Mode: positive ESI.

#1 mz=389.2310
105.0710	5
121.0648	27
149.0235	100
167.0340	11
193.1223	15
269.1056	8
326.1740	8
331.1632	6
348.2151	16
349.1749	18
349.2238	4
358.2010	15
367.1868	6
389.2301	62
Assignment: Not annotated. Eluted at 278 s.

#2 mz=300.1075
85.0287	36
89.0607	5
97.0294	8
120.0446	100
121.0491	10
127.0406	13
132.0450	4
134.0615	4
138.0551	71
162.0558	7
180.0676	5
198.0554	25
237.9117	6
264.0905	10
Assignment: Likely formula C13H17NO7 ([M+H]+, ion C13H18NO7+). Eluted at 81 s.
Assigned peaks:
- m/z 198.0554 C12H8NO2+
- m/z 162.0558 C9H8NO2+
- m/z 138.0551 C7H8NO2+
- m/z 132.0450 C8H6NO+
- m/z 120.0446 C7H6NO+
- m/z 97.0294 C5H5O2+
- m/z 89.0607 C4H9O2+
- m/z 85.0287 C4H5O2+
Candidates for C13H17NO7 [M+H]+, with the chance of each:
- anthraniloyl-O-glucose, Nc1ccccc1C(=O)OC1OC(CO)C(O)C(O)C1O, p=0.12
- O=C(O)c1ccccc1NC1OC(CO)C(O)C(O)C1O, p=0.09
- none of these, p=0.79

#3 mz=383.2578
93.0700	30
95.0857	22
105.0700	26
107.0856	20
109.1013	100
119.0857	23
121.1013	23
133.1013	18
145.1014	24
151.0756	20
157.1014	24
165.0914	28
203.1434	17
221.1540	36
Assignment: Likely formula C25H34O3 ([M+H]+, ion C25H35O3+). Eluted at 320 s.
Assigned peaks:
- m/z 221.1540 C14H21O2+
- m/z 203.1434 C14H19O+
- m/z 165.0914 C10H13O2+
- m/z 157.1014 C12H13+
- m/z 151.0756 C9H11O2+
- m/z 145.1014 C11H13+
- m/z 133.1013 C10H13+
- m/z 121.1013 C9H13+
- m/z 119.0857 C9H11+
- m/z 109.1013 C8H13+
- m/z 107.0856 C8H11+
- m/z 105.0700 C8H9+
- m/z 95.0857 C7H11+
- m/z 93.0700 C7H9+
Candidates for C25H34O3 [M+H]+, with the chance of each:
- 5,6-epoxy-3-hydroxy-5,6-dihydro-12'-apo-beta-caroten-12'-al, CC(C=O)=CC=CC=C(C)C=CC=C(C)C=CC12OC1(C)CC(O)CC2(C)C, p=0.25
- CC(C=O)=CC=CC=C(C)C=CC=C(C)C=C=C1C(C)(C)CC(O)CC1(C)O, p=0.04
- CC(C=CC=C(C)C=CC1=C(C)C(=O)C(O)CC1(C)C)=CC=CC=C(C)CO (in silico), p=0.03
- none of these, p=0.68

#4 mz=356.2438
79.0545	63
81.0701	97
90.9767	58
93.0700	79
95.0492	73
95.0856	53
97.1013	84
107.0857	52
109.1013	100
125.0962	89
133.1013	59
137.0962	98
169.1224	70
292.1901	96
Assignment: Ion formula C19H34NO5+; adduct and structure open. Eluted at 279 s.
Assigned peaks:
- m/z 292.1901 C17H26NO3+ (C2H8O2 lost)
- m/z 169.1224 C10H17O2+
- m/z 137.0962 C9H13O+
- m/z 133.1013 C10H13+
- m/z 125.0962 C8H13O+
- m/z 109.1013 C8H13+
- m/z 107.0857 C8H11+
- m/z 97.1013 C7H13+
- m/z 95.0856 C7H11+
- m/z 95.0492 C6H7O+
- m/z 93.0700 C7H9+
- m/z 81.0701 C6H9+
- m/z 79.0545 C6H7+

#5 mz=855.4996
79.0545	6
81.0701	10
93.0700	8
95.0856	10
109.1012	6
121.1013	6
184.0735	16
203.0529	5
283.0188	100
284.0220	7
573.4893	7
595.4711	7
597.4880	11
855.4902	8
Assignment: [M+Na]+ of PI 34:3, C43H77O13P. This ion alone may not settle the call. Eluted at 320 s.
Assigned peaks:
- m/z 855.4902 C43H77NaO13P+ precursor
- m/z 573.4893 C37H65O4+
- m/z 283.0188 C6H13NaO9P+
- m/z 203.0529 C6H12NaO6+
- m/z 184.0735 C9H12O4+•
- m/z 121.1013 C9H13+
- m/z 109.1012 C8H13+
- m/z 95.0856 C7H11+
- m/z 93.0700 C7H9+
- m/z 81.0701 C6H9+
- m/z 79.0545 C6H7+

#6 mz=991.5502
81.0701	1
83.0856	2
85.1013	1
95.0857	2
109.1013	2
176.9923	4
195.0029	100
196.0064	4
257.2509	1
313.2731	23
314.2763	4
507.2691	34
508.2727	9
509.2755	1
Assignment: Ion formula C44H90NaO18P2+; adduct and structure open. Class: Glycerophospholipids. Eluted at 309 s.
Assigned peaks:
- m/z 313.2731 C19H37O3+
- m/z 195.0029 C3H9NaO6P+

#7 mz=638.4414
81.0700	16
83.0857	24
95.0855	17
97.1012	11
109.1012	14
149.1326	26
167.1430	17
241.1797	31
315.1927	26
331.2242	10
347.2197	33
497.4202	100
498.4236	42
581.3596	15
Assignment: Ion formula C32H65NO9P+; adduct and structure open. Eluted at 333 s.
Assigned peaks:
- m/z 497.4202 C30H57O5+
- m/z 315.1927 C13H32O6P+
- m/z 241.1797 C14H25O3+
- m/z 167.1430 C11H19O+
- m/z 149.1326 C11H17+
- m/z 109.1012 C8H13+
- m/z 97.1012 C7H13+
- m/z 95.0855 C7H11+
- m/z 83.0857 C6H11+
- m/z 81.0700 C6H9+

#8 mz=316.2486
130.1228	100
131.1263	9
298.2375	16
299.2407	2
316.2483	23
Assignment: Ion formula C17H34NO4+; adduct and structure open. Eluted at 176 s.
Assigned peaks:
- m/z 316.2483 C17H34NO4+ precursor
- m/z 298.2375 C17H32NO3+ (H2O lost)
- m/z 130.1228 C7H16NO+

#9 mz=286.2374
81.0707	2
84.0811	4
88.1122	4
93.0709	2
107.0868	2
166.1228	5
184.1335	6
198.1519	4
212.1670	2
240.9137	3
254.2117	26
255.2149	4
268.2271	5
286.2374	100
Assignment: Ion formula C16H32NO3+; adduct and structure open. Possibly formed in the source. Eluted at 204 s.
Assigned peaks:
- m/z 286.2374 C16H32NO3+ precursor
- m/z 268.2271 C16H30NO2+ (H2O lost)
- m/z 254.2117 C15H28NO2+ (CH4O lost)
- m/z 184.1335 C10H18NO2+
- m/z 93.0709 C7H9+
- m/z 88.1122 C5H14N+
- m/z 84.0811 C5H10N+
- m/z 81.0707 C6H9+

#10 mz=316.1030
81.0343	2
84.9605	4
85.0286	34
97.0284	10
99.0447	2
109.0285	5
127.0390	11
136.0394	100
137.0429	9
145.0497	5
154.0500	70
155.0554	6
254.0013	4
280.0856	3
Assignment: Ion formula C13H18NO8+; adduct and structure open. Eluted at 58 s.
Assigned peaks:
- m/z 154.0500 C7H8NO3+
- m/z 145.0497 C6H9O4+
- m/z 136.0394 C7H6NO2+
- m/z 127.0390 C6H7O3+
- m/z 109.0285 C6H5O2+
- m/z 97.0284 C5H5O2+
- m/z 85.0286 C4H5O2+

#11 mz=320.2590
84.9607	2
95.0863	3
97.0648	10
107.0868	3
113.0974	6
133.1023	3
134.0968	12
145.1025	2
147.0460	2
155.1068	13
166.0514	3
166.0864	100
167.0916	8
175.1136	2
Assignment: Likely formula C20H33NO2 ([M+H]+, ion C20H34NO2+). Eluted at 189 s.
Assigned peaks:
- m/z 166.0864 C9H12NO2+
- m/z 155.1068 C9H15O2+
- m/z 134.0968 C9H12N+
- m/z 97.0648 C6H9O+

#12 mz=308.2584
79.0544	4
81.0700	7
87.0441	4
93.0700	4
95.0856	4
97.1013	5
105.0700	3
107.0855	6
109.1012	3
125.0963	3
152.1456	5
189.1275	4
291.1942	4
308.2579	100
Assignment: Ion formula C19H34NO2+; adduct and structure open. Eluted at 261 s.
Assigned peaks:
- m/z 308.2579 C19H34NO2+ precursor
- m/z 125.0963 C8H13O+
- m/z 109.1012 C8H13+
- m/z 107.0855 C8H11+
- m/z 105.0700 C8H9+
- m/z 97.1013 C7H13+
- m/z 95.0856 C7H11+
- m/z 93.0700 C7H9+
- m/z 87.0441 C4H7O2+
- m/z 81.0700 C6H9+
- m/z 79.0544 C6H7+

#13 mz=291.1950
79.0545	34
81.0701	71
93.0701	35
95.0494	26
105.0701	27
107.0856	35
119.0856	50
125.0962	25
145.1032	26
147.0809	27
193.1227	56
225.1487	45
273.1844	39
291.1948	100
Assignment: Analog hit: FA 18:3;O2 | [M+H-H2O]+ | delta -2.0157 | -H2. 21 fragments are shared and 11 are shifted. That gives C18H27O3+. The scaffold is a hypothesis. Eluted at 233 s.
Assigned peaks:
- m/z 291.1948 C18H27O3+ precursor
- m/z 273.1844 C18H25O2+ (H2O lost)
- m/z 147.0809 C10H11O+
- m/z 125.0962 C8H13O+
- m/z 119.0856 C9H11+
- m/z 107.0856 C8H11+
- m/z 105.0701 C8H9+
- m/z 95.0494 C6H7O+
- m/z 93.0701 C7H9+
- m/z 81.0701 C6H9+
- m/z 79.0545 C6H7+

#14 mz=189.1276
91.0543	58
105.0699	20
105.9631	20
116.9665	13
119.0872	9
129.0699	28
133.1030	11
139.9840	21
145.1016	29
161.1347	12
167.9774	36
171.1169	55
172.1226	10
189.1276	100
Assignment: Ion formula C13H17O+; adduct and structure open. Eluted at 256 s.
Assigned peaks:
- m/z 189.1276 C13H17O+ precursor
- m/z 171.1169 C13H15+ (H2O lost)
- m/z 145.1016 C11H13+ (C2H4O lost)
- m/z 129.0699 C10H9+ (C3H8O lost)
- m/z 105.0699 C8H9+ (C5H8O lost)
- m/z 91.0543 C7H7+ (C6H10O lost)

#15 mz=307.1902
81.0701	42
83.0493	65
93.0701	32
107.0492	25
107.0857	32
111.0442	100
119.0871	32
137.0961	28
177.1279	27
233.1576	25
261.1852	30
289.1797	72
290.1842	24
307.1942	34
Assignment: Ion formula C18H27O4+; adduct and structure open. Eluted at 279 s.
Assigned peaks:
- m/z 307.1942 C18H27O4+ precursor
- m/z 289.1797 C18H25O3+ (H2O lost)
- m/z 261.1852 C17H25O2+ (CH2O2 lost)
- m/z 177.1279 C12H17O+
- m/z 137.0961 C9H13O+
- m/z 111.0442 C6H7O2+
- m/z 107.0857 C8H11+
- m/z 107.0492 C7H7O+
- m/z 93.0701 C7H9+
- m/z 83.0493 C5H7O+
- m/z 81.0701 C6H9+

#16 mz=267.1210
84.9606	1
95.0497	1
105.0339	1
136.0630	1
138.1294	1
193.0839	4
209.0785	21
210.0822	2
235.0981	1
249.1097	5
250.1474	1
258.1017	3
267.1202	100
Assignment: Likely formula C12H20O5 ([M+Na]+, ion C12H20NaO5+). Eluted at 170 s.
Assigned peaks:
- m/z 267.1202 C12H20NaO5+ precursor
- m/z 249.1097 C12H18NaO4+ (H2O lost)
- m/z 209.0785 C9H14NaO4+ (C3H6O lost)
- m/z 193.0839 C9H14NaO3+ (C3H6O2 lost)
- m/z 105.0339 C7H5O+

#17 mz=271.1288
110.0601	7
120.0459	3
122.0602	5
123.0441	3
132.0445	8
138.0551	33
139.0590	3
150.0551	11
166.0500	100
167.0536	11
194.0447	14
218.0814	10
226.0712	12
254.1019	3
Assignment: Best ion formula, uncertain: C12H19N2O5+. Eluted at 113 s.
Assigned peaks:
- m/z 226.0712 C10H12NO5+ (C2H7N lost)
- m/z 218.0814 C12H12NO3+ (2 H2O + NH3 lost)
- m/z 194.0447 C9H8NO4+ (C3H11NO lost)
- m/z 166.0500 C8H8NO3+
- m/z 150.0551 C8H8NO2+
- m/z 138.0551 C7H8NO2+
- m/z 132.0445 C8H6NO+
- m/z 122.0602 C7H8NO+
- m/z 110.0601 C6H8NO+
Candidates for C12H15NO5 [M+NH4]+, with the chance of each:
- CCOC1Oc2cc(OC)ccc2N(OC)C1=O (in silico), p=0.11
- none of these, p=0.89

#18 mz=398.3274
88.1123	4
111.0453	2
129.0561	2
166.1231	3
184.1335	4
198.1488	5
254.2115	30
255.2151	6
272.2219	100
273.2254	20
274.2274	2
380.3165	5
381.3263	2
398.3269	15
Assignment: Best ion formula, uncertain: C23H44NO4+. Eluted at 252 s.
Assigned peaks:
- m/z 398.3269 C23H44NO4+ precursor
- m/z 380.3165 C23H42NO3+ (H2O lost)
- m/z 272.2219 C15H30NO3+
- m/z 254.2115 C15H28NO2+
- m/z 198.1488 C11H20NO2+
- m/z 184.1335 C10H18NO2+

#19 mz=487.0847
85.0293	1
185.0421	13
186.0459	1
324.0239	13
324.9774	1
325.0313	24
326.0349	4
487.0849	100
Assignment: Ion formula C21H20NaO12+; adduct and structure open. Class: Flavonoids. Eluted at 153 s.
Assigned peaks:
- m/z 487.0849 C21H20NaO12+ precursor
- m/z 325.0313 C15H10NaO7+
- m/z 324.0239 C15H9NaO7+•
- m/z 185.0421 C6H10NaO5+

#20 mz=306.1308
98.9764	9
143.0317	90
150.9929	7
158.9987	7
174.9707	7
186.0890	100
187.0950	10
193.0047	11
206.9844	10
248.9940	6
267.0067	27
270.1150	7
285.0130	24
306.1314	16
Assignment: Likely formula C14H21NO5 ([M+Na]+, ion C14H21NNaO5+). Eluted at 57 s.
Assigned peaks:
- m/z 306.1314 C14H21NNaO5+ precursor
- m/z 186.0890 C10H13NNaO+
- m/z 143.0317 C4H8NaO4+
Candidates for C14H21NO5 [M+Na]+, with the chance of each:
- 3,4,5,6-tetrahydroxy-2-(2-phenylethylamino)hexanal, O=CC(NCCc1ccccc1)C(O)C(O)C(O)CO, p=0.18
- none of these, p=0.82

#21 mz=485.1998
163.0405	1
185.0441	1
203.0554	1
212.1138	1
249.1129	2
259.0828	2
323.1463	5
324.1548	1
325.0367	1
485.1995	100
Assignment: Likely formula C21H34O11 ([M+Na]+, ion C21H34NaO11+). Eluted at 161 s.
Assigned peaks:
- m/z 485.1995 C21H34NaO11+ precursor
- m/z 323.1463 C15H24NaO6+
- m/z 249.1129 C14H17O4+
- m/z 203.0554 C8H11O6+
- m/z 185.0441 C8H9O5+

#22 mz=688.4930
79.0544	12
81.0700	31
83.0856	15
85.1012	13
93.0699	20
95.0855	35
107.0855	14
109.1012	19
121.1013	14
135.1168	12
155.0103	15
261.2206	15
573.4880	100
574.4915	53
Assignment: Ion formula C37H71NO8P+; adduct and structure open. Class: Glycerophospholipids. Eluted at 343 s.
Assigned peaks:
- m/z 261.2206 C18H29O+
- m/z 155.0103 C3H8O5P+
- m/z 135.1168 C10H15+
- m/z 121.1013 C9H13+
- m/z 109.1012 C8H13+
- m/z 107.0855 C8H11+
- m/z 95.0855 C7H11+
- m/z 93.0699 C7H9+
- m/z 85.1012 C6H13+
- m/z 83.0856 C6H11+
- m/z 81.0700 C6H9+
- m/z 79.0544 C6H7+

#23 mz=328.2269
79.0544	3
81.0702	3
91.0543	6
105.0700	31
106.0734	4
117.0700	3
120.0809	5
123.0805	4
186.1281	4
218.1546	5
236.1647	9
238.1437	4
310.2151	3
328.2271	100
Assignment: Best formula C21H29NO2 as [M+H]+; not identified further. Eluted at 227 s.
Assigned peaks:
- m/z 328.2271 C21H30NO2+ precursor
- m/z 310.2151 C21H28NO+ (H2O lost)
- m/z 236.1647 C14H22NO2+ (C7H8 lost)
- m/z 218.1546 C14H20NO+
- m/z 186.1281 C13H16N+
- m/z 123.0805 C8H11O+
- m/z 120.0809 C8H10N+
- m/z 117.0700 C9H9+
- m/z 105.0700 C8H9+
- m/z 91.0543 C7H7+
- m/z 81.0702 C6H9+
- m/z 79.0544 C6H7+

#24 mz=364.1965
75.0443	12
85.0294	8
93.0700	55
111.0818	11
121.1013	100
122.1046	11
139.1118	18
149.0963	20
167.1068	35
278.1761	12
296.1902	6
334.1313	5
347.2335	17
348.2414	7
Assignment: Level 2: [(2S,3R,4S,5S,6R)-3,4,5-trihydroxy-6-(hydroxymethyl)oxan-2-yl] (2E,6E)-8-hydroxy-2,6-dimethylocta-2,6-dienoate | C16H26O8 | [M+NH4]+ | CC(=CCO)CCC=C(C)C(=O)OC1OC(CO)C(O)C(O)C1O Isomers are not excluded. (Prenol lipids). Eluted at 133 s.
Assigned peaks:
- m/z 167.1068 C10H15O2+
- m/z 149.0963 C10H13O+
- m/z 139.1118 C9H15O+
- m/z 121.1013 C9H13+
- m/z 93.0700 C7H9+
- m/z 85.0294 C4H5O2+
- m/z 75.0443 C3H7O2+

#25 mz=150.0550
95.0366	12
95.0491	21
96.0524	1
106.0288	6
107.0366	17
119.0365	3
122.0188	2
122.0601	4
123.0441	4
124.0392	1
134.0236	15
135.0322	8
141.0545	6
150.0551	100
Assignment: Ion formula C8H8NO2+; adduct and structure open. Eluted at 118 s.
Assigned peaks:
- m/z 150.0551 C8H8NO2+ precursor
- m/z 135.0322 C7H5NO2+•
- m/z 134.0236 C7H4NO2+ (CH4 lost)
- m/z 124.0392 C6H6NO2+ (C2H2 lost)
- m/z 123.0441 C7H7O2+ (HCN lost)
- m/z 122.0601 C7H8NO+ (CO lost)
- m/z 119.0365 C7H5NO+•
- m/z 107.0366 C6H5NO+•
- m/z 106.0288 C6H4NO+ (C2H4O lost)
- m/z 95.0491 C6H7O+ (C2HNO lost)
- m/z 95.0366 C5H5NO+•

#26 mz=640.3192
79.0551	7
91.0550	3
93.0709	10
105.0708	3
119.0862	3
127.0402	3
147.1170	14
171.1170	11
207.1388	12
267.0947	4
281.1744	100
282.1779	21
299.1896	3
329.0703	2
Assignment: Likely formula C28H46O15 ([M+NH4]+, ion C28H50NO15+). Eluted at 194 s.
Assigned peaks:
- m/z 281.1744 C16H25O4+
- m/z 207.1388 C13H19O2+
- m/z 171.1170 C13H15+
- m/z 147.1170 C11H15+
- m/z 93.0709 C7H9+
- m/z 79.0551 C6H7+

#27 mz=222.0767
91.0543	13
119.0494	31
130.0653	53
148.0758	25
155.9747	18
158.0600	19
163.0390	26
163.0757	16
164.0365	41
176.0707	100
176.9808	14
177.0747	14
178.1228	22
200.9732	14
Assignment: Likely formula C11H11NO4 ([M+H]+, ion C11H12NO4+). Eluted at 109 s.
Assigned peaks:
- m/z 176.0707 C10H10NO2+ (CH2O2 lost)
- m/z 163.0757 C10H11O2+ (CHNO2 lost)
- m/z 163.0390 C9H7O3+ (C2H5NO lost)
- m/z 158.0600 C10H8NO+ (CH2O2 + H2O lost)
- m/z 148.0758 C9H10NO+ (C2H2O3 lost)
- m/z 130.0653 C9H8N+ (C2H4O4 lost)
- m/z 119.0494 C8H7O+
- m/z 91.0543 C7H7+

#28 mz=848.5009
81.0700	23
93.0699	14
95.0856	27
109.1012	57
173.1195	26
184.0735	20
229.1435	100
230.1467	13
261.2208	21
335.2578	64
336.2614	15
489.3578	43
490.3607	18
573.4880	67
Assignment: Ion formula C42H74NO16+; adduct and structure open. Eluted at 314 s.
Assigned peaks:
- m/z 573.4880 C37H65O4+
- m/z 489.3578 C30H49O5+
- m/z 335.2578 C21H35O3+
- m/z 261.2208 C18H29O+
- m/z 229.1435 C12H21O4+
- m/z 184.0735 C9H12O4+•
- m/z 173.1195 C12H15N+•
- m/z 109.1012 C8H13+
- m/z 95.0856 C7H11+
- m/z 93.0699 C7H9+
- m/z 81.0700 C6H9+

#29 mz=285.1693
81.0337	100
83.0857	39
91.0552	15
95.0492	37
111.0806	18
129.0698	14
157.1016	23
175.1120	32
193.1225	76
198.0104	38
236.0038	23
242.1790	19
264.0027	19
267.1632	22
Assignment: Likely formula C15H24O5 ([M+H]+, ion C15H25O5+). Eluted at 152 s.
Assigned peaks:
- m/z 193.1225 C12H17O2+ (C3H8O3 lost)
- m/z 175.1120 C12H15O+
- m/z 157.1016 C12H13+
- m/z 129.0698 C10H9+
- m/z 111.0806 C7H11O+
- m/z 95.0492 C6H7O+
- m/z 91.0552 C7H7+
- m/z 83.0857 C6H11+
- m/z 81.0337 C5H5O+
Candidates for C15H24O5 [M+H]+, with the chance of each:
- O=C(CCCCCCCc1ccco1)OCC(O)CO (in silico), p=0.11
- none of these, p=0.89

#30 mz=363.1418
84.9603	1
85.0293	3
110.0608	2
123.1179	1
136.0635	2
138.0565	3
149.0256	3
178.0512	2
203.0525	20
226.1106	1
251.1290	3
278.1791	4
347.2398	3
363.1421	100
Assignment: Likely formula C17H24O7 ([M+Na]+, ion C17H24NaO7+). Eluted at 141 s.
Assigned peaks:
- m/z 363.1421 C17H24NaO7+ precursor
- m/z 251.1290 C14H19O4+
- m/z 203.0525 C6H12NaO6+
- m/z 123.1179 C9H15+
- m/z 85.0293 C4H5O2+

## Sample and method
Organism or sample type: Zea mays with Bacillus subtilis
Instrument: Q-Exactive
Preparation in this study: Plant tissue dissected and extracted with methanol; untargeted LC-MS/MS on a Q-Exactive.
Material: corn plant tissue
Treatment: Bacillus subtilis inoculation
Extract: methanol
Study: Corn-Bacillus Interaction V
Repository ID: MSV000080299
